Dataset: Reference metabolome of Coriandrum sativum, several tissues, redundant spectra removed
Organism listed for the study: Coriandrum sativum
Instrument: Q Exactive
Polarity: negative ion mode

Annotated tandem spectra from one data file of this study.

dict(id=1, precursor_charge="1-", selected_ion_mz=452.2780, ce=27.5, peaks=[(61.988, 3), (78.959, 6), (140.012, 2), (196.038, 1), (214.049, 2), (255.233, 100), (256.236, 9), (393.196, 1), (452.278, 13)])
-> Lipid: LPE 16:0 (C21H44NO7P, [M-H]-).
Assigned peaks: m/z 78.959 O3P- | m/z 255.233 C16H31O2- (C5H12NO5P lost) | m/z 452.278 precursor

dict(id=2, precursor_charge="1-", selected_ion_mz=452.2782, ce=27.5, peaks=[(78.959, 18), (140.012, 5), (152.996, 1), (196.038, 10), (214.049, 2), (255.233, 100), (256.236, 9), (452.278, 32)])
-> Lipid: LPE 16:0 (C21H44NO7P, [M-H]-). Branching and the place of the chain on the backbone are not determined.
Assigned peaks: m/z 78.959 O3P- | m/z 140.012 C2H7NO4P- | m/z 196.038 C5H11NO5P- | m/z 255.233 C16H31O2- (C5H12NO5P lost) | m/z 452.278 precursor

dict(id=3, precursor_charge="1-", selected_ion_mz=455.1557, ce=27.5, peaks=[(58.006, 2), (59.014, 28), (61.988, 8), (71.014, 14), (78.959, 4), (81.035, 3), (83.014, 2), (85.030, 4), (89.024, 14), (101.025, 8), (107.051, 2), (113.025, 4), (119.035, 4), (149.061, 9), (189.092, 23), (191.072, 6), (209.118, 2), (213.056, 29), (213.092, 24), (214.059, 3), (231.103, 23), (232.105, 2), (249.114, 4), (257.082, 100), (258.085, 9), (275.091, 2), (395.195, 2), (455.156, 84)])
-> Ion C21H27O11-, likely [M-H]- of C21H28O11; structure open. (p = 0.98).
Assigned peaks: m/z 59.014 C2H3O2- | m/z 71.014 C3H3O2- | m/z 89.024 C3H5O3- | m/z 101.025 C4H5O3- | m/z 113.025 C5H5O3- | m/z 119.035 C4H7O4- | m/z 149.061 C9H9O2- | m/z 189.092 C12H13O2- | m/z 191.072 C11H11O3- | m/z 213.056 C13H9O3- | m/z 213.092 C14H13O2- | m/z 231.103 C14H15O3- | m/z 257.082 C15H13O4- (C6H14O7 lost) | m/z 455.156 precursor

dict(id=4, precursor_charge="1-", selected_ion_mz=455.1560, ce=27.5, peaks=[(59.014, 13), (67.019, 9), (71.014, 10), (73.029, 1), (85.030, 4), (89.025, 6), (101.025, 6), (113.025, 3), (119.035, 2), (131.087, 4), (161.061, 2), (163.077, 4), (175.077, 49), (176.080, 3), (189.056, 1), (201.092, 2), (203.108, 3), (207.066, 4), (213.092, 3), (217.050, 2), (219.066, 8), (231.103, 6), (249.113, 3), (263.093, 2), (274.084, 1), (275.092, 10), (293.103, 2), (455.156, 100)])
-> Ion C21H27O11-, likely [M-H]- of C21H28O11; structure open. (p = 0.99).
Assigned peaks: m/z 59.014 C2H3O2- | m/z 67.019 C4H3O- | m/z 71.014 C3H3O2- | m/z 85.030 C4H5O2- | m/z 89.025 C3H5O3- | m/z 101.025 C4H5O3- | m/z 113.025 C5H5O3- | m/z 131.087 C10H11- | m/z 161.061 C10H9O2- | m/z 163.077 C10H11O2- | m/z 175.077 C11H11O2- | m/z 201.092 C13H13O2- | m/z 203.108 C13H15O2- | m/z 207.066 C11H11O4- | m/z 213.092 C14H13O2- | m/z 217.050 C12H9O4- | m/z 219.066 C12H11O4- | m/z 231.103 C14H15O3- | m/z 249.113 C14H17O4- | m/z 275.092 C15H15O5- (C6H12O6 lost) | m/z 293.103 C15H17O6- (C6H10O5 lost) | m/z 455.156 precursor

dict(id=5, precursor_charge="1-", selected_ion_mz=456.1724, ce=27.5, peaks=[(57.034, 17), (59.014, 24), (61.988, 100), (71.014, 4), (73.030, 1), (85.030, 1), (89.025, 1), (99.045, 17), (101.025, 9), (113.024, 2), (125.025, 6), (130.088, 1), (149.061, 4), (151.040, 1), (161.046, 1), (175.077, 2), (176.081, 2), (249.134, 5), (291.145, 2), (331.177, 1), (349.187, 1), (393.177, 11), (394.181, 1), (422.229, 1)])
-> Best ion formula, uncertain: C17H30NO13-. (p = 0.68).
Assigned peaks: m/z 57.034 C3H5O- | m/z 59.014 C2H3O2- | m/z 71.014 C3H3O2- | m/z 99.045 C5H7O2- | m/z 101.025 C4H5O3- | m/z 125.025 C6H5O3- | m/z 149.061 C9H9O2-

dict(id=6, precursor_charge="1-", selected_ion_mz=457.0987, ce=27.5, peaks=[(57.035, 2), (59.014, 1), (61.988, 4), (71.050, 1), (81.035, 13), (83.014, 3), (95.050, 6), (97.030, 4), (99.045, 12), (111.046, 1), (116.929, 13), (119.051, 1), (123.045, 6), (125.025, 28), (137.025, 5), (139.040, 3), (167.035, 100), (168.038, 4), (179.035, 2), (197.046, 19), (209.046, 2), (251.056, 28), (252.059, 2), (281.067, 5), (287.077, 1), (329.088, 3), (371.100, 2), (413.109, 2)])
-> Best ion formula, uncertain: C19H21O13-. (p = 0.71).
Assigned peaks: m/z 81.035 C5H5O- | m/z 95.050 C6H7O- | m/z 97.030 C5H5O2- | m/z 99.045 C5H7O2- | m/z 123.045 C7H7O2- | m/z 125.025 C6H5O3- | m/z 137.025 C7H5O3- | m/z 167.035 C8H7O4- | m/z 197.046 C9H9O5- | m/z 251.056 C12H11O6- | m/z 281.067 C13H13O7- (C6H8O6 lost)

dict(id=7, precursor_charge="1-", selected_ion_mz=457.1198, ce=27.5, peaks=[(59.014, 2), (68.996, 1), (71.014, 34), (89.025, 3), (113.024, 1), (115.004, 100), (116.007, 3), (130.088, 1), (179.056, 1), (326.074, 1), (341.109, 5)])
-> Ion C16H25O15-, likely [M-H]- of C16H26O15; structure open. (p = 0.99).
Assigned peaks: m/z 71.014 C3H3O2- | m/z 115.004 C4H3O4- | m/z 341.109 C12H21O11- (C4H4O4 lost)
Possible structures for C16H26O15 [M-H]- (probability): O=C(O)CC(O)C(=O)OCC1OC(OC2(CO)OC(CO)C(O)C2O)C(O)C(O)C1O (in silico) (0.07) | O=C(O)CC(OCC1OC(OC2(CO)OC(CO)C(O)C2O)C(O)C(O)C1O)C(=O)O (in silico) (0.06) | O=C(O)CC(O)C(=O)OCC1(OC2OC(CO)C(O)C(O)C2O)OC(CO)C(O)C1O (0.06) | other (0.81)

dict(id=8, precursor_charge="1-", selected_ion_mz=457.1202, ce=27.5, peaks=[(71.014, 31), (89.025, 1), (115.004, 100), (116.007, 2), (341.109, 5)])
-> Ion C16H25O15-, likely [M-H]- of C16H26O15; structure open. (p = 0.99).
Assigned peaks: m/z 71.014 C3H3O2- | m/z 115.004 C4H3O4- | m/z 341.109 C12H21O11- (C4H4O4 lost)
Possible structures for C16H26O15 [M-H]- (probability): O=C(O)CC(O)C(=O)OCC1OC(OC2(CO)OC(CO)C(O)C2O)C(O)C(O)C1O (in silico) (0.07) | O=C(O)CC(OCC1OC(OC2(CO)OC(CO)C(O)C2O)C(O)C(O)C1O)C(=O)O (in silico) (0.06) | O=C(O)CC(O)C(=O)OCC1(OC2OC(CO)C(O)C(O)C2O)OC(CO)C(O)C1O (0.06) | other (0.81)

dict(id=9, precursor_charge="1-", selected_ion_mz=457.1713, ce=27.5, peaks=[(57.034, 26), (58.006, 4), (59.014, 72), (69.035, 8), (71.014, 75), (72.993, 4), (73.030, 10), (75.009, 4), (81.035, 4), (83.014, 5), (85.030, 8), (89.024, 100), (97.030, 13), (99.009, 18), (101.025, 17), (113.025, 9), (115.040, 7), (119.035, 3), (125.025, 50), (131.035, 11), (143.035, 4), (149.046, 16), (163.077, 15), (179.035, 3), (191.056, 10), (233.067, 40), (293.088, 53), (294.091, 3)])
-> Ion C21H29O11-, likely [M-H]- of C21H30O11; structure open. Likely class: Organooxygen compounds. (p = 0.98).
Assigned peaks: m/z 57.034 C3H5O- | m/z 59.014 C2H3O2- | m/z 69.035 C4H5O- | m/z 71.014 C3H3O2- | m/z 73.030 C3H5O2- | m/z 81.035 C5H5O- | m/z 83.014 C4H3O2- | m/z 85.030 C4H5O2- | m/z 89.024 C3H5O3- | m/z 97.030 C5H5O2- | m/z 99.009 C4H3O3- | m/z 101.025 C4H5O3- | m/z 113.025 C5H5O3- | m/z 115.040 C5H7O3- | m/z 125.025 C6H5O3- | m/z 131.035 C5H7O4- | m/z 143.035 C6H7O4- | m/z 149.046 C5H9O5- | m/z 163.077 C10H11O2- | m/z 191.056 C7H11O6- | m/z 233.067 C9H13O7- | m/z 293.088 C11H17O9- (C10H12O2 lost)
Possible structures for C21H30O11 [M-H]- (probability): 2-Methoxy-4-allylphenyl 6-O-apio-furanosyl-glucopyranoside, C=CCc1ccc(OC2OC(COC3OCC(O)(CO)C3O)C(O)C(O)C2O)c(OC)c1 (0.46) | Gein, C=CCc1ccc(OC2OC(COC3OCC(O)C(O)C3O)C(O)C(O)C2O)c(OC)c1 (0.05) | other (0.49)

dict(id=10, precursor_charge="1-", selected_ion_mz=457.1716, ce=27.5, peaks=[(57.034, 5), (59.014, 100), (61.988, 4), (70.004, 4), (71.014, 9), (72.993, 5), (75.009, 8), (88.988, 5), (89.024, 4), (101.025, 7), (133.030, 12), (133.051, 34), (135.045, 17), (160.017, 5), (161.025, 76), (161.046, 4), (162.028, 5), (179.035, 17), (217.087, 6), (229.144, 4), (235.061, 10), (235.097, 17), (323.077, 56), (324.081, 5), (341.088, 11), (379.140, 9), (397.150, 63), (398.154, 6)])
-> Best ion formula, uncertain: C21H29O11-. (p = 0.81).
Assigned peaks: m/z 57.034 C3H5O- | m/z 59.014 C2H3O2- | m/z 71.014 C3H3O2- | m/z 72.993 C2HO3- | m/z 75.009 C2H3O3- | m/z 88.988 C2HO4- | m/z 101.025 C4H5O3- | m/z 133.030 C8H5O2- | m/z 133.051 C5H9O4- | m/z 135.045 C8H7O2- | m/z 161.025 C9H5O3- | m/z 161.046 C6H9O5- | m/z 179.035 C9H7O4- | m/z 217.087 C13H13O3- | m/z 229.144 C12H21O4- | m/z 235.061 C12H11O5- | m/z 235.097 C13H15O4- | m/z 323.077 C15H15O8- (C6H14O3 lost) | m/z 341.088 C15H17O9- (C6H12O2 lost) | m/z 379.140 C19H23O8- (C2H6O3 lost) | m/z 397.150 C19H25O9- (C2H4O2 lost)

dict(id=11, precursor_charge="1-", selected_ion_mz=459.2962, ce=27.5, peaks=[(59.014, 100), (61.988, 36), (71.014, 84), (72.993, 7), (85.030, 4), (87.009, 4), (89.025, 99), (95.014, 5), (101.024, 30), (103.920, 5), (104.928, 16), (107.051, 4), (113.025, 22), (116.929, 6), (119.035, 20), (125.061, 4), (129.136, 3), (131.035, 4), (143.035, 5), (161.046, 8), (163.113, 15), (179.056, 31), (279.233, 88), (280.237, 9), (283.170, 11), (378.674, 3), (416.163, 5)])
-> The ion is C24H43O8-. (p = 0.98).
Assigned peaks: m/z 59.014 C2H3O2- | m/z 71.014 C3H3O2- | m/z 72.993 C2HO3- | m/z 87.009 C3H3O3- | m/z 89.025 C3H5O3- | m/z 95.014 C5H3O2- | m/z 101.024 C4H5O3- | m/z 107.051 C7H7O- | m/z 113.025 C5H5O3- | m/z 119.035 C4H7O4- | m/z 131.035 C5H7O4- | m/z 143.035 C6H7O4- | m/z 161.046 C6H9O5- | m/z 163.113 C11H15O- | m/z 179.056 C6H11O6- | m/z 279.233 C18H31O2- (C6H12O6 lost)

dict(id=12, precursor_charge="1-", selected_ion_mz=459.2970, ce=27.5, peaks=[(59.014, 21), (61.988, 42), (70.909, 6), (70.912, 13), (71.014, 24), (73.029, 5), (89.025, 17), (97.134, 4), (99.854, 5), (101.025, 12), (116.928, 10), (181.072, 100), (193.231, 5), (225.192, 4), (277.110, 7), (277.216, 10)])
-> The ion is C24H43O8-. (p = 0.98).
Assigned peaks: m/z 59.014 C2H3O2- | m/z 71.014 C3H3O2- | m/z 73.029 C3H5O2- | m/z 89.025 C3H5O3- | m/z 101.025 C4H5O3- | m/z 181.072 C6H13O6-

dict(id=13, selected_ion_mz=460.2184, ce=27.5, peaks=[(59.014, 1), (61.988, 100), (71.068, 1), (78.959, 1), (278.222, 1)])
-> No annotation.

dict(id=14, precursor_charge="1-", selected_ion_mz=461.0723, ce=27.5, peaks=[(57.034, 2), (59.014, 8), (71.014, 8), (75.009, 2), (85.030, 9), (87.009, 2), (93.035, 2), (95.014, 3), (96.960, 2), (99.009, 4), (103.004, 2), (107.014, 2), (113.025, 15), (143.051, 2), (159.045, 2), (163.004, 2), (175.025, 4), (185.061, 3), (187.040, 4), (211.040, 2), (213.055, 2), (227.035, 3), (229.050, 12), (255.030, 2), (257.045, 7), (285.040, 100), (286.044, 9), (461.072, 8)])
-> [M-H]- of Kaempferol 3-glucuronide (C21H18O12); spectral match. O=C(O)C1OC(Oc2c(-c3ccc(O)cc3)oc3cc(O)cc(O)c3c2=O)C(O)C(O)C1O Isomers are not excluded. Class: Phenylpropanoids and polyketides / Flavonoids.
Assigned peaks: m/z 57.034 C3H5O- | m/z 59.014 C2H3O2- | m/z 71.014 C3H3O2- | m/z 75.009 C2H3O3- | m/z 85.030 C4H5O2- | m/z 87.009 C3H3O3- | m/z 93.035 C6H5O- | m/z 95.014 C5H3O2- | m/z 99.009 C4H3O3- | m/z 103.004 C3H3O4- | m/z 113.025 C5H5O3- | m/z 143.051 C10H7O- | m/z 159.045 C10H7O2- | m/z 175.025 C6H7O6- | m/z 185.061 C12H9O2- | m/z 187.040 C11H7O3- | m/z 211.040 C13H7O3- | m/z 213.055 C13H9O3- | m/z 227.035 C13H7O4- | m/z 229.050 C13H9O4- | m/z 257.045 C14H9O5- | m/z 285.040 C15H9O6- (C6H8O6 lost) | m/z 461.072 precursor

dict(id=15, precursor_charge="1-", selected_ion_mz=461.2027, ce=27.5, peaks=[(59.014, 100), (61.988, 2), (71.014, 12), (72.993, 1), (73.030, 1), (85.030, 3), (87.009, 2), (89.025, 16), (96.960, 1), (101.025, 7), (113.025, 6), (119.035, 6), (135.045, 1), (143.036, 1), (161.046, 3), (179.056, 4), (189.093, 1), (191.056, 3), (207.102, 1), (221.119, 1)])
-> The ion is C21H33O11-. (p = 0.99).
Assigned peaks: m/z 59.014 C2H3O2- | m/z 71.014 C3H3O2- | m/z 89.025 C3H5O3- | m/z 101.025 C4H5O3- | m/z 113.025 C5H5O3- | m/z 119.035 C4H7O4-

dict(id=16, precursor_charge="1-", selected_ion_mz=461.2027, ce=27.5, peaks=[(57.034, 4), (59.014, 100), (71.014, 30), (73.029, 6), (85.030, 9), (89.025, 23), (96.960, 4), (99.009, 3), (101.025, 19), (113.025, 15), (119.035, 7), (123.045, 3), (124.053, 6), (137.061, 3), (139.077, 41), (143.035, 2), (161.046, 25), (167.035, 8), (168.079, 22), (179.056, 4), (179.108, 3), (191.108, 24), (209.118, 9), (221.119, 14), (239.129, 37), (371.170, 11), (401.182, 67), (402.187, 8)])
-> Level 3: related to the [M+HCOO]- ion of Spionoside B, CC(C=CC1(O)C2(C)COC1(C)CC(=O)C2)OC1OC(CO)C(O)C(O)C1O, with +CH2 (+14.0157 Da). Ion C21H33O11-, neutral C20H32O9. Suggests one more CH2 (methylated form or homolog).
Assigned peaks: m/z 57.034 C3H5O- | m/z 59.014 C2H3O2- | m/z 71.014 C3H3O2- | m/z 73.029 C3H5O2- | m/z 85.030 C4H5O2- | m/z 89.025 C3H5O3- | m/z 99.009 C4H3O3- | m/z 101.025 C4H5O3- | m/z 113.025 C5H5O3- | m/z 119.035 C4H7O4- | m/z 139.077 C8H11O2- | m/z 143.035 C6H7O4- | m/z 161.046 C6H9O5- | m/z 168.079 C9H12O3-• | m/z 179.056 C6H11O6- | m/z 179.108 C11H15O2- | m/z 191.108 C12H15O2- | m/z 209.118 C12H17O3- | m/z 221.119 C13H17O3- | m/z 239.129 C13H19O4- | m/z 371.170 C18H27O8- (C3H6O3 lost) | m/z 401.182 C19H29O9- (C2H4O2 lost)

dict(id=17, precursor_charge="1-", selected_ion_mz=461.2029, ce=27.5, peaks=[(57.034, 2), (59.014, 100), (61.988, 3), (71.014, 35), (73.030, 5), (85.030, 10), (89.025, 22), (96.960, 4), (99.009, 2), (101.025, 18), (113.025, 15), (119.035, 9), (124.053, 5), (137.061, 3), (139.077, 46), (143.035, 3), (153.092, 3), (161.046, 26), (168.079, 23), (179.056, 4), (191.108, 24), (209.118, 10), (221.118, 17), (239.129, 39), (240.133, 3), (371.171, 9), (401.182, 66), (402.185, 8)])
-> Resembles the [M+HCOO]- spectrum of Spionoside B (CC(C=CC1(O)C2(C)COC1(C)CC(=O)C2)OC1OC(CO)C(O)C(O)C1O, m/z 447.1872); the precursor differs by +CH2. Ion C21H33O11-, neutral C20H32O9. Suggests one more CH2 (methylated form or homolog).
Assigned peaks: m/z 57.034 C3H5O- | m/z 59.014 C2H3O2- | m/z 71.014 C3H3O2- | m/z 73.030 C3H5O2- | m/z 85.030 C4H5O2- | m/z 89.025 C3H5O3- | m/z 99.009 C4H3O3- | m/z 101.025 C4H5O3- | m/z 113.025 C5H5O3- | m/z 119.035 C4H7O4- | m/z 139.077 C8H11O2- | m/z 143.035 C6H7O4- | m/z 153.092 C9H13O2- | m/z 161.046 C6H9O5- | m/z 168.079 C9H12O3-• | m/z 179.056 C6H11O6- | m/z 191.108 C12H15O2- | m/z 209.118 C12H17O3- | m/z 221.118 C13H17O3- | m/z 239.129 C13H19O4- | m/z 371.171 C18H27O8- (C3H6O3 lost) | m/z 401.182 C19H29O9- (C2H4O2 lost)

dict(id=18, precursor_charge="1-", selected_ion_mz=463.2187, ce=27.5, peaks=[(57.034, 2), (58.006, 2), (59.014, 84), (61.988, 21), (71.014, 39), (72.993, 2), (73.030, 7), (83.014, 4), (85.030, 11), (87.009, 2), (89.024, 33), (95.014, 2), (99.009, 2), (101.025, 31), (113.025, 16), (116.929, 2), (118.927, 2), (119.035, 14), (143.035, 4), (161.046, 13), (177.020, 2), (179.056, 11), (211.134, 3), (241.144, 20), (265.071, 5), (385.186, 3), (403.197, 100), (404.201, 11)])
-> Level 3: related to the [M+CH3COO]- ion of a known compound, CC(O)C=CC1C(C)C(OC2OC(CO)C(O)C(O)C2O)C(O)CC1(C)C, with +O -H2 (+13.9793 Da). Ion C21H35O11-, neutral C19H32O9. Treat the relationship as a lead only.
Assigned peaks: m/z 59.014 C2H3O2- | m/z 71.014 C3H3O2- | m/z 72.993 C2HO3- | m/z 73.030 C3H5O2- | m/z 83.014 C4H3O2- | m/z 85.030 C4H5O2- | m/z 87.009 C3H3O3- | m/z 89.024 C3H5O3- | m/z 99.009 C4H3O3- | m/z 101.025 C4H5O3- | m/z 113.025 C5H5O3- | m/z 143.035 C6H7O4- | m/z 161.046 C6H9O5- | m/z 241.144 C13H21O4- | m/z 403.197 C19H31O9- (C2H4O2 lost)

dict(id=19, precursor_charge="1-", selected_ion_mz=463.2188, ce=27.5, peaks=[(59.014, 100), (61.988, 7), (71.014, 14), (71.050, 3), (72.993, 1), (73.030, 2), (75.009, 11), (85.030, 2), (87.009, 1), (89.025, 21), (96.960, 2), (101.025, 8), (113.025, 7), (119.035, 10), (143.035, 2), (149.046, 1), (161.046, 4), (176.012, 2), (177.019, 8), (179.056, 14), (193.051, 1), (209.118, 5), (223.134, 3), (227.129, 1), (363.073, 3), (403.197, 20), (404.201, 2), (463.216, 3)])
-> The ion is C21H35O11-. Likely class: Prenol lipids. (p = 0.99).
Assigned peaks: m/z 59.014 C2H3O2- | m/z 71.014 C3H3O2- | m/z 75.009 C2H3O3- | m/z 89.025 C3H5O3- | m/z 101.025 C4H5O3- | m/z 113.025 C5H5O3- | m/z 119.035 C4H7O4- | m/z 161.046 C6H9O5- | m/z 177.019 C9H5O4- | m/z 179.056 C6H11O6- | m/z 209.118 C12H17O3- | m/z 403.197 C19H31O9- (C2H4O2 lost) | m/z 463.216 precursor

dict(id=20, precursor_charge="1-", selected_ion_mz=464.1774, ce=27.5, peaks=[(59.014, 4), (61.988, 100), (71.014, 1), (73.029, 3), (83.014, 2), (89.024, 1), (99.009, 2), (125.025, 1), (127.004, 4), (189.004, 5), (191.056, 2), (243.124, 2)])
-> Level 4: C19H30NO12-.
Assigned peaks: m/z 59.014 C2H3O2- | m/z 127.004 C5H3O4- | m/z 189.004 C6H5O7-
